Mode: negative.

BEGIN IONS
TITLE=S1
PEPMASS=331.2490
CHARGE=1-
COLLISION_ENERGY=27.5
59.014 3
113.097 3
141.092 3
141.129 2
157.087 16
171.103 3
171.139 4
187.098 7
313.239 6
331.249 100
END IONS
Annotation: Ion C18H35O5-, likely [M-H]- of C18H36O5; structure open. Likely class: Fatty Acyls.
Possible structures for C18H36O5 [M-H]- (probability): CCCCCCCCC(O)C(O)C(O)CCCCCCC(=O)O (in silico) (0.11) | other (0.89)
Peak formulas, by exact mass: 331.249: C18H35O5- (precursor) | 313.239: C18H33O4- (loss of H2O) | 187.098: C9H15O4- (loss of C9H20O) | 171.139: C10H19O2- (loss of C8H16O3) | 171.103: C9H15O3- (loss of C9H20O2) | 157.087: C8H13O3- (loss of C10H22O2) | 141.129: C9H17O- (loss of C9H18O4) | 141.092: C8H13O2- (loss of C10H22O3) | 113.097: C7H13O- | 59.014: C2H3O2-

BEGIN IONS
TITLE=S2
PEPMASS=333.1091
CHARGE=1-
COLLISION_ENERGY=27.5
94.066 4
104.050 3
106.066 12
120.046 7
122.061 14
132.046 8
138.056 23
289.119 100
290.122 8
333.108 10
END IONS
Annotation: Ion C16H17N2O6-, likely [M-H]- of C16H18N2O6; structure open.
Peak formulas, by exact mass: 333.108: C16H17N2O6- (precursor) | 289.119: C15H17N2O4- (loss of CO2) | 138.056: C7H8NO2- (loss of C9H9NO4) | 132.046: C8H6NO- | 122.061: C7H8NO- | 120.046: C7H6NO- | 106.066: C7H8N- | 94.066: C6H8N-

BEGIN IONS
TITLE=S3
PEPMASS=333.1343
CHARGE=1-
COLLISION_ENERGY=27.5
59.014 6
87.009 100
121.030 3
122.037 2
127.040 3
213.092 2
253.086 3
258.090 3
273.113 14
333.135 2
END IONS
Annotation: Composition C18H21O6-; not identified further.
Peak formulas, by exact mass: 333.135: C18H21O6- (precursor) | 273.113: C16H17O4- (loss of C2H4O2) | 87.009: C3H3O3- | 59.014: C2H3O2-

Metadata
Source given for the study: Stemona japonica
MS platform: Q Exactive
Dataset: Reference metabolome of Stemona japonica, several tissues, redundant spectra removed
